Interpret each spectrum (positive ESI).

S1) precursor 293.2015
106.0650 0.36 "C7H8N+ (C13H17N lost)"; 107.0712 0.13; 129.0677 0.03; 141.0690 0.04; 143.0851 0.06 "C11H11+ (C9H14N2 lost)"; 218.0958 0.10; 219.1039 0.04; 220.1104 0.10 "C16H14N+ (C4H11N lost)"; 222.1262 0.07 "C16H16N+ (C4H9N lost)"; 232.1120 0.13; 233.1199 0.15; 248.1429 1.00 "C18H18N+ (C2H7N lost)"; 249.1461 0.23; 293.2014 0.04 "C20H25N2+ (precursor)"
Best structure, with high confidence: Dimethindene, CC(C1=C(CCN(C)C)Cc2ccccc21)c1ccccn1 (C20H24N2, [M+H]+). Class: Indenes and isoindenes. (p = 0.99). Retention time: 3.9 min.
Ranked candidates for C20H24N2 [M+H]+: Dimethindene, CC(C1=C(CCN(C)C)Cc2ccccc21)c1ccccn1, p=99% | none of these, p=1%

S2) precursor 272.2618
102.0532 0.01 "C4H8NO2+ (C12H26 lost)"; 104.0707 0.20 "C4H10NO2+ (C12H24 lost)"; 105.0735 0.01; 272.2600 1.00 "C16H34NO2+ (precursor)"
The ion is C16H34NO2+. (p = 1.00). Retention time: 6.5 min.
Ranked candidates for C16H33NO2 [M+H]+: 2-(Dodecyldimethylammonio)acetate, CCCCCCCCCCCC[N+](C)(C)CC(=O)[O-], p=30% | none of these, p=70%

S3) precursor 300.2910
102.0555 0.01 "C4H8NO2+ (C14H30 lost)"; 104.0701 0.16 "C4H10NO2+ (C14H28 lost)"; 105.0731 0.02; 142.0768 0.01; 252.2651 0.01; 282.2791 0.03 "C18H36NO+ (H2O lost)"; 300.2903 1.00 "C18H38NO2+ (precursor)"
The ion is C18H38NO2+. Class: Carboxylic acids and derivatives. (p = 1.00). Retention time: 7.4 min.
Ranked candidates for C18H37NO2 [M+H]+: 2-[dimethyl(tetradecyl)azaniumyl]acetate, CCCCCCCCCCCCCC[N+](C)(C)CC(=O)[O-], p=30% | none of these, p=70%

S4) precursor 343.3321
255.2324 1.00 "C16H31O2+ (C4H12N2 lost)"; 256.2352 0.15; 282.2799 0.59 "C18H36NO+ (C2H7NO lost)"; 283.2810 0.10; 326.3043 0.08 "C20H40NO2+ (NH3 lost)"; 327.3112 0.03
C20H43N2O2+; most likely C20H42N2O2 as [M+H]+. No structure assigned. (p = 0.99). Retention time: 7.6 min.
Ranked candidates for C20H42N2O2 [M+H]+: CCCCCCCCCCCCCCCC(=O)N(CCN)CCO (in silico), p=13% | N-[2-(2-hydroxyethylamino)ethyl]hexadecanamide, CCCCCCCCCCCCCCCC(=O)NCCNCCO, p=5% | none of these, p=82%

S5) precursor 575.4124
215.1263 0.08; 216.1305 0.04; 283.2659 0.12 "C18H35O2+"; 284.2680 0.05; 541.3444 0.06; 575.4131 1.00 "C29H60NaO9+ (precursor)"
C29H60NaO9+; most likely C29H60O9 as [M+Na]+. No structure assigned. Class: Organooxygen compounds. Another ion of the same compound would help confirm this. (p = 0.92). Retention time: 8.8 min.

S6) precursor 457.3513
339.3268 0.16 "C22H43O2+ (C2H7NaO4 lost)"; 340.3292 0.03; 341.3327 0.01; 457.3516 1.00 "C24H50NaO6+ (precursor)"
C24H50NaO6+; most likely C24H50O6 as [M+Na]+. No structure assigned. Class: Organooxygen compounds. Another ion of the same compound would help confirm this. (p = 0.93). Retention time: 9.7 min.

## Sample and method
Species named by the depositors: Homo sapiens
Instrument: maXis
Health: asthma
Material: child mattress dust
Study: Mattress Dust
